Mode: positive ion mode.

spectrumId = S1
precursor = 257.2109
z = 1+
55.0545 , 29 <C4H7+>;
67.0543 , 31 <C5H7+>;
69.0699 , 31 <C5H9+>;
71.0492 , 16 <C4H7O+>;
81.0699 , 72 <C6H9+>;
83.0855 , 63 <C6H11+>;
95.0856 , 100 <C7H11+>;
97.1013 , 39 <C7H13+>;
107.0855 , 16 <C8H11+>;
109.1012 , 74 <C8H13+>;
123.1167 , 39 <C9H15+>;
179.1794 , 32;
189.1637 , 31;
243.1953 , 60
Annotation: Level 3: related to FA 16:1, with +O -CH2 (+1.9793 Da). So [M+H]+ of C15H28O3. The link is tentative. tR 336 s.

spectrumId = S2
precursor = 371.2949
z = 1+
67.0544 , 29 <C5H7+>;
81.0699 , 58 <C6H9+>;
93.0701 , 32 <C7H9+>;
95.0857 , 58 <C7H11+>;
107.0857 , 35 <C8H11+>;
109.1012 , 43 <C8H13+>;
119.0857 , 27 <C9H11+>;
121.1012 , 33 <C9H13+>;
133.1012 , 27 <C10H13+>;
135.1168 , 36 <C10H15+>;
147.1171 , 28 <C11H15+>;
161.1327 , 26 <C12H17+>;
215.1799 , 25 <C16H23+>;
371.2961 , 100 <precursor>
Annotation: Ion formula C25H39O2+; adduct and structure open. Likely class: Steroids and steroid derivatives. Confidence 1.00. tR 364 s.

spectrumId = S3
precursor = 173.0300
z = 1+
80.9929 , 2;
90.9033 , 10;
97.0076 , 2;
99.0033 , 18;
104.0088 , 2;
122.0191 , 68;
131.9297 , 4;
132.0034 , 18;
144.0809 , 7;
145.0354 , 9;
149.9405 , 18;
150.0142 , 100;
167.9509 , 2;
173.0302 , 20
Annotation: No annotation. tR 339 s.

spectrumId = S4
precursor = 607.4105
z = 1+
86.0600 , 11 <C4H8NO+>;
103.0543 , 3;
105.0698 , 4;
120.0807 , 100 <C8H10N+>;
122.0965 , 4;
204.1021 , 5 <C12H14NO2+>;
233.1285 , 9 <C13H17N2O2+>;
295.2417 , 3;
321.2584 , 8 <C24H33+>;
339.2683 , 10 <C24H35O+>;
458.3415 , 23 <C32H44NO+>;
476.3484 , 4;
486.3362 , 12 <C33H44NO2+>;
504.3454 , 5 <C33H46NO3+>
Annotation: Ion formula C37H55N2O5+; adduct and structure open. Likely class: Steroids and steroid derivatives. Confidence 0.99. tR 352 s.

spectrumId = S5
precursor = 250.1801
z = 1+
53.0389 , 2;
56.9650 , 2;
79.0543 , 4;
81.0699 , 11 <C6H9+>;
84.0445 , 1;
87.0191 , 1;
93.0576 , 1;
94.0653 , 9 <C6H8N+>;
95.0490 , 4;
138.0549 , 100 <C7H8NO2+>;
170.0565 , 1;
226.9230 , 1;
245.1049 , 2;
250.1802 , 63 <precursor>
Annotation: Likely formula C15H23NO2 ([M+H]+, ion C15H24NO2+). Likely class: Benzene and substituted derivatives. Confidence 0.99. tR 337 s.

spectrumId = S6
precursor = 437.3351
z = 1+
57.0701 , 4;
67.0545 , 1;
69.0701 , 1;
81.0700 , 1;
137.0686 , 100 <C5H10N2NaO+>;
155.0797 , 2;
180.0650 , 1;
323.2561 , 2;
377.2307 , 3;
377.2793 , 1;
419.2761 , 2;
419.3250 , 11 <C23H44N2NaO3+ loss of H2O>;
420.3088 , 12 <C23H43NNaO4+ loss of NH3>;
437.3371 , 86 <precursor>
Annotation: Likely formula C23H46N2O4 ([M+Na]+, ion C23H46N2NaO4+). Confidence 0.98. tR 346 s.
Ranked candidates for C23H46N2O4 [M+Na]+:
  3-hydroxyoctadecanoyl ornithine, CCCCCCCCCCCCCCCC(O)CC(=O)NC(CCCN)C(=O)O, p=0.30
  something else, p=0.70

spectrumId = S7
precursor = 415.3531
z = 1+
69.0700 , 2 <C5H9+>;
70.0652 , 50 <C4H8N+>;
71.0491 , 2;
97.0762 , 2;
113.0709 , 2 <C5H9N2O+>;
115.0865 , 100 <C5H11N2O+>;
116.0706 , 13 <C5H10NO2+>;
133.0970 , 4 <C5H13N2O2+>;
141.0658 , 3;
361.3216 , 2;
379.3320 , 7 <C23H43N2O2+ loss of 2 H2O>;
397.3423 , 5 <C23H45N2O3+ loss of H2O>;
398.3264 , 3;
415.3533 , 3 <precursor>
Annotation: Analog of 3-hydroxyhexadecanoyl ornithine (CCCCCCCCCCCCCC(O)CC(=O)NC(CCCN)C(=O)O); mass difference +28.0313, +C2H4. Likely C23H46N2O4, observed as [M+H]+. Treat the relationship as a lead only. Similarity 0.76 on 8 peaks. tR 343 s.

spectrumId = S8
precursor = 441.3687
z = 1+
70.0652 , 52 <C4H8N+>;
71.0492 , 2 <C4H7O+>;
95.0856 , 2 <C7H11+>;
97.0762 , 3 <C5H9N2+>;
113.0706 , 2;
115.0866 , 100 <C5H11N2O+>;
116.0706 , 13 <C5H10NO2+>;
133.0970 , 4 <C5H13N2O2+>;
141.0660 , 3;
387.3380 , 3;
405.3478 , 7 <C25H45N2O2+ loss of 2 H2O>;
423.3579 , 5 <C25H47N2O3+ loss of H2O>;
424.3421 , 2 <C25H46NO4+ loss of NH3>;
441.3685 , 4 <precursor>
Annotation: Level 3: related to FA 17:1 amide of ornithine, with +C3H6O (+58.0419 Da). That gives C25H48N2O4 ([M+H]+). The formula is firmer than the structure. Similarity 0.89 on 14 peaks. tR 361 s.

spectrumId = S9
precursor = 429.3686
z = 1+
70.0652 , 30;
71.0492 , 3;
84.0808 , 44 <C5H10N+>;
111.0916 , 4 <C6H11N2+>;
112.0756 , 3 <C6H10NO+>;
116.0706 , 29;
129.1021 , 100 <C6H13N2O+>;
130.0862 , 5 <C6H12NO2+>;
147.1129 , 17 <C6H15N2O2+>;
155.0815 , 4 <C7H11N2O2+>;
393.3476 , 6 <C24H45N2O2+ loss of 2 H2O>;
398.3253 , 3;
411.3585 , 8 <C24H47N2O3+ loss of H2O>;
429.3686 , 39 <precursor>
Annotation: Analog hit: 3-hydroxylauroyl lysine | CCCCCCCCCC(O)CC(=O)NC(CCCCN)C(=O)O | [M+H]+ | delta +84.0939 | +C6H12. Formula C24H48N2O4, [M+H]+. Treat the relationship as a lead only. tR 352 s.

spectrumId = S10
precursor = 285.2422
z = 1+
55.0545 , 24 <C4H7+>;
57.0701 , 23 <C4H9+>;
67.0543 , 39 <C5H7+>;
69.0700 , 49 <C5H9+>;
71.0492 , 14 <C4H7O+>;
81.0699 , 67 <C6H9+>;
83.0855 , 67 <C6H11+>;
95.0856 , 100 <C7H11+>;
97.1013 , 37 <C7H13+>;
109.1012 , 65 <C8H13+>;
123.1168 , 28 <C9H15+>;
135.1170 , 18 <C10H15+>;
149.1327 , 17 <C11H17+>;
229.0089 , 21
Annotation: Ion formula C17H33O3+; adduct and structure open. Confidence 0.99. tR 357 s.

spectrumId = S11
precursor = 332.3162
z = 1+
56.0498 , 7 <C3H6N+>;
57.0702 , 6 <C4H9+>;
58.0654 , 5 <C3H8N+>;
71.0857 , 3 <C5H11+>;
74.0600 , 11 <C3H8NO+>;
85.1010 , 2 <C6H13+>;
86.0599 , 1 <C4H8NO+>;
88.0757 , 25 <C4H10NO+>;
118.0862 , 5 <C5H12NO2+>;
122.0811 , 8 <C4H12NO3+>;
251.1637 , 2;
284.2949 , 31 <C18H38NO+ loss of CH4O2>;
314.3055 , 2 <C19H40NO2+ loss of H2O>;
332.3163 , 100 <precursor>
Annotation: Ion formula C19H42NO3+; adduct and structure open. Likely class: Organonitrogen compounds. Confidence 0.97. tR 336 s.

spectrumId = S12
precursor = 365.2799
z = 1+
57.0701 , 1;
67.9673 , 1;
69.0700 , 3;
70.0652 , 5 <C4H8N+>;
83.0855 , 1;
86.0601 , 12 <C4H8NO+>;
86.0965 , 100 <C5H12N+>;
97.0649 , 1;
149.1327 , 1;
182.1176 , 1;
199.1441 , 3;
252.2321 , 8 <C16H30NO+>;
280.2273 , 3
Annotation: Ion formula C21H37N2O3+; adduct and structure open. Confidence 0.90. tR 353 s.

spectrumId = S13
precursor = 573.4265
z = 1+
86.0601 , 23 <C4H8NO+>;
86.0964 , 100 <C5H12N+>;
88.1122 , 6 <C5H14N+>;
170.1178 , 7 <C9H16NO2+>;
199.1446 , 9 <C10H19N2O2+>;
211.1482 , 4;
295.2423 , 5 <C22H31+>;
321.2575 , 11 <C24H33+>;
339.2686 , 13 <C24H35O+>;
424.3572 , 41 <C29H46NO+>;
442.3667 , 7 <C29H48NO2+>;
452.3522 , 26 <C30H46NO2+>;
470.3628 , 12 <C30H48NO3+>;
537.4060 , 5 <C34H53N2O3+ loss of 2 H2O>
Annotation: Ion formula C34H57N2O5+; adduct and structure open. Likely class: Steroids and steroid derivatives. Confidence 1.00. tR 343 s.

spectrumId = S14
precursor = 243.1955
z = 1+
55.0546 , 27 <C4H7+>;
57.0702 , 100 <C4H9+>;
67.0544 , 30 <C5H7+>;
69.0700 , 36 <C5H9+>;
71.0492 , 29 <C4H7O+>;
71.0856 , 26 <C5H11+>;
81.0699 , 47 <C6H9+>;
83.0855 , 33 <C6H11+>;
85.0648 , 90 <C5H9O+>;
95.0856 , 59 <C7H11+>;
97.1012 , 31 <C7H13+>;
109.1011 , 46 <C8H13+>;
123.1169 , 35 <C9H15+>;
189.1640 , 33 <C14H21+ loss of 3 H2O>
Annotation: Ion formula C14H27O3+; adduct and structure open. Confidence 1.00. tR 349 s.

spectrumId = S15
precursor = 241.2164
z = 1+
55.0546 , 44 <C4H7+>;
57.0702 , 81 <C4H9+>;
67.0544 , 33 <C5H7+>;
69.0700 , 100 <C5H9+>;
81.0699 , 46 <C6H9+>;
83.0856 , 52 <C6H11+>;
93.0701 , 31 <C7H9+>;
95.0857 , 57 <C7H11+>;
97.1013 , 46 <C7H13+>;
107.0856 , 33 <C8H11+>;
109.1012 , 44 <C8H13+>;
121.1012 , 46 <C9H13+>;
135.1168 , 42;
191.1795 , 53 <C14H23+ loss of CH6O2>
Annotation: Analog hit: FA 14:1 | [M+H]+ | delta +14.0157 | +CH2. That gives C15H28O2 ([M+H]+). Most simply one more CH2 (methylated form or homolog), position undetermined. The scaffold is a hypothesis. tR 364 s.

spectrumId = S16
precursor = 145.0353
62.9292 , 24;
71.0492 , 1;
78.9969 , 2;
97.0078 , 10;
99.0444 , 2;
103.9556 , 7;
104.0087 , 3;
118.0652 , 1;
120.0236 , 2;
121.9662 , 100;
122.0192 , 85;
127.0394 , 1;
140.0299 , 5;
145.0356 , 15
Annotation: Unassigned. tR 361 s.

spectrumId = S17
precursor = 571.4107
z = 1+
86.0601 , 21 <C4H8NO+>;
86.0965 , 100 <C5H12N+>;
88.1122 , 3;
199.1452 , 4 <C10H19N2O2+>;
213.1644 , 2;
319.2419 , 4;
335.2377 , 2;
337.2530 , 13 <C24H33O+>;
355.2635 , 8 <C24H35O2+>;
422.3420 , 10 <C29H44NO+>;
440.3525 , 43 <C29H46NO2+>;
468.3472 , 15 <C30H46NO3+>;
486.3595 , 3;
553.4006 , 2
Annotation: Ion formula C34H55N2O5+; adduct and structure open. Confidence 0.98. tR 346 s.
Ranked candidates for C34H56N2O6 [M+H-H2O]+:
  CCC(C)C(NC(=O)CCC(C)C1CCC2C3CCC4CC(=O)CCC4(C)C3CC(O)C12C)C(=O)NCCCC(=O)O (in silico), p=0.06
  CCC(C)C(NC(=O)CCC(C)C1CCC2C3C(=O)CC4CC(O)CCC4(C)C3CCC12C)C(=O)NCCCC(=O)O (in silico), p=0.04
  something else, p=0.90

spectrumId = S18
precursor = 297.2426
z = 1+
67.0543 , 33 <C5H7+>;
69.0700 , 21 <C5H9+>;
81.0699 , 57 <C6H9+>;
83.0855 , 20 <C6H11+>;
93.0700 , 31 <C7H9+>;
95.0856 , 64 <C7H11+>;
97.0649 , 27 <C6H9O+>;
107.0856 , 26 <C8H11+>;
109.1012 , 34 <C8H13+>;
121.1012 , 44 <C9H13+>;
135.1167 , 30 <C10H15+>;
161.1326 , 20 <C12H17+>;
261.2210 , 27 <C18H29O+ loss of 2 H2O>;
279.2321 , 100 <C18H31O2+ loss of H2O>
Annotation: Ion formula C18H33O3+; adduct and structure open. Confidence 1.00. tR 360 s.

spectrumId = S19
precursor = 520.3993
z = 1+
81.0698 , 7 <C6H9+>;
86.0964 , 85 <C5H12N+>;
95.0857 , 8 <C7H11+>;
107.0856 , 10 <C8H11+>;
135.1167 , 8 <C10H15+>;
146.1177 , 100 <C7H16NO2+>;
159.1171 , 6 <C12H15+>;
184.0733 , 20;
211.1484 , 7 <C16H19+>;
215.1799 , 8 <C16H23+>;
229.1590 , 8 <C16H21O+>;
321.2583 , 23;
339.2689 , 31;
484.3785 , 48 <C31H50NO3+ loss of 2 H2O>
Annotation: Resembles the [M+H]+ spectrum of Leucine conjugated chenodeoxycholic acid (CC(C)CC(NC(=O)CCC(C)C1CCC2C3C(O)CC4CC(O)CCC4(C)C3CCC12C)C(=O)O, m/z 506.3840); the precursor differs by +CH2. Formula C31H53NO5, [M+H]+. Reads as one more CH2 (methylated form or homolog). tR 357 s.

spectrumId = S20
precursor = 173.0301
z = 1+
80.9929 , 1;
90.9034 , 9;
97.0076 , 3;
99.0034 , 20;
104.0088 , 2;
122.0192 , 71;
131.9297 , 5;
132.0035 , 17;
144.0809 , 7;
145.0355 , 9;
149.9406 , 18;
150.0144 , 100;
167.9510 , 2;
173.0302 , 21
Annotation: No annotation. tR 346 s.

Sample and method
Source given for the study: community of bacterial strains
Mass spectrometer: Q Exactive Plus
Extract: ethyl acetate
Medium: marine broth
Setting: sponge inner cup
Material: bacterial culture ethyl acetate extract
Method: Q Exactive Plus, C18, positive mode
Dataset: 18 Bacterial Strains Cliona Patera 03092020
Keywords: bacteria, marine, cliona patera
